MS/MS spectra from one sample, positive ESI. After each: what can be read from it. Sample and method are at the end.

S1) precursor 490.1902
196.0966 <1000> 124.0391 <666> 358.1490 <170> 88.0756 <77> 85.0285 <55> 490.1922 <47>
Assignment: The ion is C21H32NO12+. Class: Pyridines and derivatives. Confidence 0.99. Retention 110 s.
Peaks:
- 490.1922 = C21H32NO12+ (precursor)
- 358.1490 = C16H24NO8+ (C5H8O4 lost)
- 196.0966 = C10H14NO3+
- 124.0391 = C6H6NO2+
- 88.0756 = C4H10NO+
- 85.0285 = C4H5O2+

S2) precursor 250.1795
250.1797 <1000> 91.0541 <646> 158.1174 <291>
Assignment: C15H24NO2+; most likely C15H23NO2 as [M+H]+. No structure assigned. Confidence 0.94. Retention 112 s.
Ranked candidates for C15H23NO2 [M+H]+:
- 1-phenylmethoxy-3-piperidin-1-ylpropan-2-ol, OC(COCc1ccccc1)CN1CCCCC1 (0.07)
- [1-(2-phenylmethoxyethyl)piperidin-4-yl]methanol, OCC1CCN(CCOCc2ccccc2)CC1 (0.03)
- other (0.90)
Peaks:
- 250.1797 = C15H24NO2+ (precursor)
- 158.1174 = C8H16NO2+ (C7H8 lost)
- 91.0541 = C7H7+ (C8H17NO2 lost)

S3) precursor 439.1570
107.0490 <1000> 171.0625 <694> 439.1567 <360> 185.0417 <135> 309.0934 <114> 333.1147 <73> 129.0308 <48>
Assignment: C19H28NaO10+; most likely C19H28O10 as [M+Na]+. No structure assigned. Class: Organooxygen compounds. Confidence 1.00. Retention 114 s.
Ranked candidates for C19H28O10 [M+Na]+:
- CCC(C)(O)C(O)C(=O)OCc1ccc(OC2OC(CO)C(O)C(O)C2O)cc1 (0.30)
- CCC(O)(C(=O)OCc1ccc(OC2OC(CO)C(O)C(O)C2O)cc1)C(C)O (in silico) (0.03)
- other (0.67)
Peaks:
- 439.1567 = C19H28NaO10+ (precursor)
- 333.1147 = C12H22NaO9+ (C7H6O lost)
- 309.0934 = C13H18NaO7+ (C6H10O3 lost)
- 185.0417 = C6H10NaO5+
- 171.0625 = C6H12NaO4+
- 129.0308 = C7H6NaO+
- 107.0490 = C7H7O+

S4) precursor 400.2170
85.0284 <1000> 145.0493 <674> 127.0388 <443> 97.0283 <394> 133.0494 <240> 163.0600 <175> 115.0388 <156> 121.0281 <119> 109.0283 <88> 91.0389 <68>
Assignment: C16H34NO10+; most likely C16H30O10 as [M+NH4]+. No structure assigned. Class: Fatty Acyls. Confidence 1.00. Retention 114 s.
Ranked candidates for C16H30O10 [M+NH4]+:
- CC(C)CCOC1OC(COC2OCC(O)C(O)C2O)C(O)C(O)C1O (0.13)
- CCCCCOC1OC(COC2OCC(O)C(O)C2O)C(O)C(O)C1O (in silico) (0.07)
- other (0.80)
Peaks:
- 163.0600 = C6H11O5+
- 145.0493 = C6H9O4+
- 133.0494 = C5H9O4+
- 127.0388 = C6H7O3+
- 121.0281 = C7H5O2+
- 115.0388 = C5H7O3+
- 109.0283 = C6H5O2+
- 97.0283 = C5H5O2+
- 91.0389 = C3H7O3+
- 85.0284 = C4H5O2+

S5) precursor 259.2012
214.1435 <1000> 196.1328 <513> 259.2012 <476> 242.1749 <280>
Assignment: The ion is C13H27N2O3+. Confidence 0.99. Retention 115 s.
Peaks:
- 259.2012 = C13H27N2O3+ (precursor)
- 242.1749 = C13H24NO3+ (NH3 lost)
- 214.1435 = C11H20NO3+ (C2H7N lost)
- 196.1328 = C11H18NO2+ (C2H9NO lost)

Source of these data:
Organism or sample type: Cucumis melo and Bacillus subtilis
Acquired on: Q Exactive
Preparation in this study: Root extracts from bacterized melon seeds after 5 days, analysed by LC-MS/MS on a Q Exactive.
Time: 5 days
Genotype: eps knockout
Setting: root position: mitad
Material: seed root
Study: Bacterized roots 3
Tags: bacterial interactions
MassIVE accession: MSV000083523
